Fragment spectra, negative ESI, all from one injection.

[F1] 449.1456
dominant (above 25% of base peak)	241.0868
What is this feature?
Composition C22H25O10-; not identified further. Elutes at 52 s. Energy setting: 21.5.
Peak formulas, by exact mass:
241.0868: C15H13O3-

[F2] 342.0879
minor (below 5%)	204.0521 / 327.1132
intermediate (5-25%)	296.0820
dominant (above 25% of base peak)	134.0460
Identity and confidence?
Composition C12H16N5O5S-; not identified further. Elutes at 52 s. Energy setting: 21.5.
Peak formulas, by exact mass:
134.0460: C4H8NO4-
296.0820: C11H14N5O3S-

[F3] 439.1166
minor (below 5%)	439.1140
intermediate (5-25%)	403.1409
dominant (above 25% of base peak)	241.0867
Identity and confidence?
Likely formula C21H24O8 ([M+Cl]-, ion C21H24ClO8-). Elutes at 52 s. Energy setting: 21.5.
Peak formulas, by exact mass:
241.0867: C15H13O3-
439.1140: C21H24ClO8- (precursor)

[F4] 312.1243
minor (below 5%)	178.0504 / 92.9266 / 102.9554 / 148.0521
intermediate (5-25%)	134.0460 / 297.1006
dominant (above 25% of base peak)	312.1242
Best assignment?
Composition C18H18NO4-; not identified further. Elutes at 54 s. Energy setting: 21.5.
Peak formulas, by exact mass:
134.0460: C4H8NO4-
178.0504: C9H8NO3-
297.1006: C17H15NO4-•
312.1242: C18H18NO4- (precursor)

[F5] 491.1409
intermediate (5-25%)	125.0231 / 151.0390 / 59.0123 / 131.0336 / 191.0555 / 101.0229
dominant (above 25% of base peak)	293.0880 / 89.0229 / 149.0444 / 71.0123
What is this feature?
[M+HCOO]-, C19H26O12, COC(=O)c1ccccc1OC1OC(COC2OCC(O)C(O)C2O)C(O)C(O)C1O, Gaultherin [level 2] A positional isomer or stereoisomer could give the same spectrum. Elutes at 54 s. Energy setting: 21.5.
Peak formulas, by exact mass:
149.0444: C5H9O5-
151.0390: C8H7O3-
191.0555: C7H11O6-
293.0880: C11H17O9-

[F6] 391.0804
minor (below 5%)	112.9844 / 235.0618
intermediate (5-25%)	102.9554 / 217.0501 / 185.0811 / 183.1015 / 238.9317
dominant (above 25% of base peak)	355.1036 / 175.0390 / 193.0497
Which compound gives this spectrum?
Composition C16H20ClO9-; not identified further. Likely class: Cinnamic acids and derivatives. Elutes at 55 s. Energy setting: 21.5.
Peak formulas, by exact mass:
175.0390: C10H7O3-
183.1015: C10H15O3-
185.0811: C9H13O4-
193.0497: C10H9O4-
355.1036: C16H19O9-

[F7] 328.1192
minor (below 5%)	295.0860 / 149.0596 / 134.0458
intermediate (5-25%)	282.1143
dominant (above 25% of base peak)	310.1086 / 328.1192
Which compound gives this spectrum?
Level 2: N-trans-Feruloyloctopamine | C18H19NO5 | [M-H]- | Oc1ccc(C(O)CNC(=O)C=Cc2ccc(O)c(OC)c2)cc1. Elutes at 56 s. Energy setting: 21.5.
Peak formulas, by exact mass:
310.1086: C18H16NO4-
328.1192: C18H18NO5- (precursor)

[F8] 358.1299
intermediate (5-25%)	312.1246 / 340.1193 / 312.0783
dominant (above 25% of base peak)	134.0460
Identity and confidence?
Composition C19H20NO6-; not identified further. This ion alone may not settle the call. Elutes at 56 s. Energy setting: 21.5.
Peak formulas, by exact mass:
134.0460: C4H8NO4-
312.1246: C18H18NO4-
340.1193: C19H18NO5-

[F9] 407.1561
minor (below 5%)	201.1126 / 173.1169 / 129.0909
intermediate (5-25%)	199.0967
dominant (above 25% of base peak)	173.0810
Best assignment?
Composition C17H27O11-; not identified further. Elutes at 59 s. Energy setting: 21.5.
Peak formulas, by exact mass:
173.0810: C8H13O4-
199.0967: C10H15O4-
201.1126: C10H17O4-

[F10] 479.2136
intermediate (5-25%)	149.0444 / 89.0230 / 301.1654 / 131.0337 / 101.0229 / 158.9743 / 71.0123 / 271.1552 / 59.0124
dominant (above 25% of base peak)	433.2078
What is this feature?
Composition C21H35O12-; not identified further. Elutes at 59 s. Energy setting: 21.5.
Peak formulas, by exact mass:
271.1552: C14H23O5-
301.1654: C15H25O6-
433.2078: C20H33O10-

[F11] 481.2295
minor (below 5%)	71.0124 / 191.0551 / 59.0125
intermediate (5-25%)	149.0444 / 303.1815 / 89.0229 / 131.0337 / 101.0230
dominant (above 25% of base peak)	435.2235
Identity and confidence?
Composition C21H37O12-; not identified further. Likely class: Fatty Acyls. Elutes at 60 s. Energy setting: 21.5.
Peak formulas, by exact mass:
303.1815: C15H27O6-
435.2235: C20H35O10-

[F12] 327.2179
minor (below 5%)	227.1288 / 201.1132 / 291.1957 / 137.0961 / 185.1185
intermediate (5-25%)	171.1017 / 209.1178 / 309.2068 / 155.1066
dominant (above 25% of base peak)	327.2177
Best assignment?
Composition C18H31O5-; not identified further. Elutes at 61 s. Energy setting: 21.5.
Peak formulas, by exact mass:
137.0961: C9H13O-
155.1066: C9H15O2-
171.1017: C9H15O3-
185.1185: C10H17O3-
201.1132: C10H17O4-
209.1178: C12H17O3-
227.1288: C12H19O4-
291.1957: C18H27O3-
309.2068: C18H29O4-
327.2177: C18H31O5- (precursor)

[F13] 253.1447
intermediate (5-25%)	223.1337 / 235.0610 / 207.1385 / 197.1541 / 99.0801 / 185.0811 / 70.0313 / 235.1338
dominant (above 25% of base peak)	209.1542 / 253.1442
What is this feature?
Composition C14H21O4-; not identified further. Elutes at 62 s. Energy setting: 21.5.
Peak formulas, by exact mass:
185.0811: C9H13O4-
197.1541: C12H21O2-
207.1385: C13H19O2-
209.1542: C13H21O2-
223.1337: C13H19O3-
235.1338: C14H19O3-
253.1442: C14H21O4- (precursor)

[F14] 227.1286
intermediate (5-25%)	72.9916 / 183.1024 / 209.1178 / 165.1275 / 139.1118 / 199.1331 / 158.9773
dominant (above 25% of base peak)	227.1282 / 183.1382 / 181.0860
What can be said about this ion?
Likely formula C12H20O4 ([M-H]-, ion C12H19O4-). Elutes at 62 s. Energy setting: 21.5.
Peak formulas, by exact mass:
139.1118: C9H15O-
165.1275: C11H17O-
181.0860: C10H13O3-
183.1024: C10H15O3-
183.1382: C11H19O2-
199.1331: C11H19O3-
209.1178: C12H17O3-
227.1282: C12H19O4- (precursor)

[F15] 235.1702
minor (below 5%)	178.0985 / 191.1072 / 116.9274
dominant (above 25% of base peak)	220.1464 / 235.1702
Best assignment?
Likely formula C15H24O2 ([M-H]-, ion C15H23O2-). Elutes at 62 s. Energy setting: 21.5.
Chance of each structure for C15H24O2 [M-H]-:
2,6-di-tert-butyl-4-methoxyphenol, COc1cc(C(C)(C)C)c(O)c(C(C)(C)C)c1 (0.22)
2,3-dibutyl-4-methoxyphenol, CCCCc1c(O)ccc(OC)c1CCCC (0.12)
2,5-dibutyl-4-methoxyphenol, CCCCc1cc(OC)c(CCCC)cc1O (0.09)
2,5-Di-tert-butyl-4-methoxyphenol, COc1cc(C(C)(C)C)c(O)cc1C(C)(C)C (0.09)
other (0.48)
Peak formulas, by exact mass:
220.1464: C14H20O2-•
235.1702: C15H23O2- (precursor)

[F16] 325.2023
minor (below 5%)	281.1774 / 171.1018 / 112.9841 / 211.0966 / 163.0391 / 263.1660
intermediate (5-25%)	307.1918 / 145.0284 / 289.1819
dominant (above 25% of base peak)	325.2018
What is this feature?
Likely formula C18H30O5 ([M-H]-, ion C18H29O5-). Elutes at 63 s. Energy setting: 21.5.
Peak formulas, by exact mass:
145.0284: C9H5O2-
163.0391: C9H7O3-
171.1018: C9H15O3-
211.0966: C11H15O4-
307.1918: C18H27O4-
325.2018: C18H29O5- (precursor)

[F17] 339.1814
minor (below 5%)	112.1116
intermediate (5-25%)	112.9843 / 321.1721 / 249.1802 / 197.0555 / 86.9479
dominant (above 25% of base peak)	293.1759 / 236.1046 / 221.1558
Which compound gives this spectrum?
Composition C18H27O6-; not identified further. This ion alone may not settle the call. Elutes at 66 s. Energy setting: 21.5.
Peak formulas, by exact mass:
236.1046: C13H16O4-•
293.1759: C17H25O4-

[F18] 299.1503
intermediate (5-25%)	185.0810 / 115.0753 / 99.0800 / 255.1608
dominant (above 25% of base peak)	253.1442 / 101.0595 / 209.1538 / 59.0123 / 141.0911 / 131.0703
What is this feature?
Composition C15H23O6-; not identified further. Elutes at 67 s. Energy setting: 21.5.
Peak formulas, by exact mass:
131.0703: C6H11O3-
141.0911: C8H13O2-
185.0810: C9H13O4-
209.1538: C13H21O2-
253.1442: C14H21O4-
255.1608: C14H23O4-

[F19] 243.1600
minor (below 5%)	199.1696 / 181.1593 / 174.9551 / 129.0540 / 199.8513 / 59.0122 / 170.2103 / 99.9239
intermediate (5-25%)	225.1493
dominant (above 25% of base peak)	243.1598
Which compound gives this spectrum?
Composition C13H23O4-; not identified further. Elutes at 67 s. Energy setting: 21.5.
Peak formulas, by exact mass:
181.1593: C12H21O-
199.1696: C12H23O2-
225.1493: C13H21O3-
243.1598: C13H23O4- (precursor)

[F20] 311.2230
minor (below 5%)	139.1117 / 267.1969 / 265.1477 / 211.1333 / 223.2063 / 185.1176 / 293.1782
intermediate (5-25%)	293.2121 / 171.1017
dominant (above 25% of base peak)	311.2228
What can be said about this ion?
Composition C18H31O4-; not identified further. Elutes at 69 s. Energy setting: 21.5.
Peak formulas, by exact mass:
171.1017: C9H15O3-
185.1176: C10H17O3-
211.1333: C12H19O3-
223.2063: C15H27O-
267.1969: C16H27O3-
293.2121: C18H29O3-
311.2228: C18H31O4- (precursor)

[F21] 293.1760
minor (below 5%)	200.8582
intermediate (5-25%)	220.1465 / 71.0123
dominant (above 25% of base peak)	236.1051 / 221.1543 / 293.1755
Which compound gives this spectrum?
Composition C17H25O4-; not identified further. Elutes at 74 s. Energy setting: 21.5.
Peak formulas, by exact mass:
221.1543: C14H21O2-
236.1051: C13H16O4-•
293.1755: C17H25O4- (precursor)

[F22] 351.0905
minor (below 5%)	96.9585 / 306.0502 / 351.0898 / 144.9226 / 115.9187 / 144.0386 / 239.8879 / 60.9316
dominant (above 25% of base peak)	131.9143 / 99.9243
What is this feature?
No annotation. Elutes at 92 s. Energy setting: 21.5.

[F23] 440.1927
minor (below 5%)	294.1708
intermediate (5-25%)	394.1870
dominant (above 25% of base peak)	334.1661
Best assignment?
Composition C21H30NO9-; not identified further. Elutes at 93 s. Energy setting: 21.5.
Peak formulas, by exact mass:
334.1661: C18H24NO5-
394.1870: C20H28NO7-

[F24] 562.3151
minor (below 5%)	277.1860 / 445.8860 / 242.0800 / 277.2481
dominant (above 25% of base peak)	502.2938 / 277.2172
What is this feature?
Level 3: LPC 18:3 | C26H48NO7P | [M+HCOO]-. The chain is known only by its carbons and double bonds. Elutes at 93 s. Energy setting: 21.5.
Peak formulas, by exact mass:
277.2172: C18H29O2-
502.2938: C25H45NO7P-

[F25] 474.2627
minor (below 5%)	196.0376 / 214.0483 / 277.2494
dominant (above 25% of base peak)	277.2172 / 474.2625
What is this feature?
lysophosphatidylethanolamine; LPE 18:3; C23H42NO7P; [M-H]-. Elutes at 93 s. Energy setting: 21.5.
Peak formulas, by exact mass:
196.0376: C5H11NO5P-
277.2172: C18H29O2-
474.2625: C23H41NO7P- (precursor)

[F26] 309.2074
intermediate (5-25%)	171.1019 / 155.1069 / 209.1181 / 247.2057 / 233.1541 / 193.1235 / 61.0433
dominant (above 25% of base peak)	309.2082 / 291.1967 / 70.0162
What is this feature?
Composition C18H29O4-; not identified further. Elutes at 93 s. Energy setting: 21.5.
Peak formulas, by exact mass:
155.1069: C9H15O2-
171.1019: C9H15O3-
193.1235: C12H17O2-
209.1181: C12H17O3-
233.1541: C15H21O2-
247.2057: C17H27O-
291.1967: C18H27O3-
309.2082: C18H29O4- (precursor)

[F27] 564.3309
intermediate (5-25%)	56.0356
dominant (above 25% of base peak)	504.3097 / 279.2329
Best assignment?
Lipid: LPC 18:2 (C26H50NO7P, [M+HCOO]-). The chain is known only by its carbons and double bonds. Elutes at 120 s. Energy setting: 21.5.
Peak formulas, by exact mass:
279.2329: C18H31O2-
504.3097: C25H47NO7P-

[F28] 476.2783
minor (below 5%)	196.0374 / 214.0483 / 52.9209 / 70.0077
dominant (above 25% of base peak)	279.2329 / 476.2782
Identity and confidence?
LPE 18:2, C23H44NO7P, [M-H]-; lysophosphatidylethanolamine by its class-specific fragments. Double-bond position and branching are not determined. Elutes at 126 s. Energy setting: 21.5.
Peak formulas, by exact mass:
279.2329: C18H31O2-
476.2782: C23H43NO7P- (precursor)

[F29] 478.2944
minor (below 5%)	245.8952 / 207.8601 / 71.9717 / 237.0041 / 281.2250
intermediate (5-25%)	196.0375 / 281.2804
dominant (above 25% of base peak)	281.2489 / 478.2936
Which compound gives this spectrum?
LPE 18:1, C23H46NO7P, [M-H]-; lysophosphatidylethanolamine by its class-specific fragments. Double-bond position and branching are not determined. Elutes at 166 s. Energy setting: 21.5.
Peak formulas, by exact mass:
196.0375: C5H11NO5P-
281.2489: C18H33O2-
478.2936: C23H45NO7P- (precursor)

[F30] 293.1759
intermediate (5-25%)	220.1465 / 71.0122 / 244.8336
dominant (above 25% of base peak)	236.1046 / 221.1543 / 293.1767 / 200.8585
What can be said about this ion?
Likely formula C17H26O4 ([M-H]-, ion C17H25O4-). Elutes at 190 s. Energy setting: 21.5.
Chance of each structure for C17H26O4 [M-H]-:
CC(C)(C)C1=CC(O)(CCC(=O)O)C=C(C(C)(C)C)C1=O (0.36)
CCOC(=O)C1=CC(O)(C(C)(C)C)C(=O)C(C(C)(C)C)=C1 (0.04)
(3,5-ditert-butyl-4-hydroxyphenyl) 3-hydroxypropanoate, CC(C)(C)c1cc(OC(=O)CCO)cc(C(C)(C)C)c1O (0.04)
other (0.56)
Peak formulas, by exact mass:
220.1465: C14H20O2-•
221.1543: C14H21O2-
236.1046: C13H16O4-•
293.1767: C17H25O4- (precursor)

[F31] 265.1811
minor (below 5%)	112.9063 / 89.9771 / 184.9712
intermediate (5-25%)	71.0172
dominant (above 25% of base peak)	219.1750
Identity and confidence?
Composition C16H25O3-; not identified further. Elutes at 192 s. Energy setting: 21.5.
Peak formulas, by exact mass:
219.1750: C15H23O-

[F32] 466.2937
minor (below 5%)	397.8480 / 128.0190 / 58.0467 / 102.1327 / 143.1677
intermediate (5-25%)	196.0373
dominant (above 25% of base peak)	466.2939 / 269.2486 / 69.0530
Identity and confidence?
Lipid: LPE 17:0 (C22H46NO7P, [M-H]-). The spectrum gives chain length, not branching or attachment site. Elutes at 200 s. Energy setting: 21.5.
Peak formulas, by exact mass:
196.0373: C5H11NO5P-
269.2486: C17H33O2-
466.2939: C22H45NO7P- (precursor)

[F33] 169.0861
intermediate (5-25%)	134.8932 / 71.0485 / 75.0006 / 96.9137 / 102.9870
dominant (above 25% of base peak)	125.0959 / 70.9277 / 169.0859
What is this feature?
No confident match or formula. Elutes at 213 s. Energy setting: 21.5.

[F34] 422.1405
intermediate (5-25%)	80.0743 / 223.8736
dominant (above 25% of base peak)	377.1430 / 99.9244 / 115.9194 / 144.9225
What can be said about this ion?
Unassigned. Elutes at 224 s. Energy setting: 21.5.

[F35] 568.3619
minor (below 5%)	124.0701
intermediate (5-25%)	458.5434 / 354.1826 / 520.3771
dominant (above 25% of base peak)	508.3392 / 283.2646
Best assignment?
LPC 18:0, C26H54NO7P, [M+HCOO]-; lysophosphatidylcholine by its class-specific fragments. Elutes at 254 s. Energy setting: 21.5.
Peak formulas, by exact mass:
283.2646: C18H35O2-
508.3392: C25H51NO7P-

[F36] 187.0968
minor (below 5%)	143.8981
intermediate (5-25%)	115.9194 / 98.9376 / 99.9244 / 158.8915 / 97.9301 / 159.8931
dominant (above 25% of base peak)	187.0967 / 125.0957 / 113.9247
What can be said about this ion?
Unassigned. Elutes at 257 s. Energy setting: 21.5.

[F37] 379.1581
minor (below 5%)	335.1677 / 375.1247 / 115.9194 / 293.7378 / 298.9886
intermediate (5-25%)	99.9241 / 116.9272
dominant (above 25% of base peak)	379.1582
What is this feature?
Unknown. Elutes at 280 s. Energy setting: 21.5.

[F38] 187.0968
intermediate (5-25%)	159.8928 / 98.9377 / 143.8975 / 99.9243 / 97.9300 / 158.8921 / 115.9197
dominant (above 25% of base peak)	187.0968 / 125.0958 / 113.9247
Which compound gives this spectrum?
Unknown. Elutes at 343 s. Energy setting: 21.5.

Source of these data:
Organism: Solanum lycopersicum
Acquired on: Thermo Q Exactive Plus Orbitrap
Preparation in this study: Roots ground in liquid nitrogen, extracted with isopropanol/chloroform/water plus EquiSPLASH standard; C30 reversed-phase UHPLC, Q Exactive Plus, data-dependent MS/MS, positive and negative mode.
Run details: strain: Moneymaker; material: roots; extract: isopropanol/chloroform/methanol lipid extraction; method: C30 reversed phase, negative mode; treatment: hypoxia (48 h waterlogging)
Project: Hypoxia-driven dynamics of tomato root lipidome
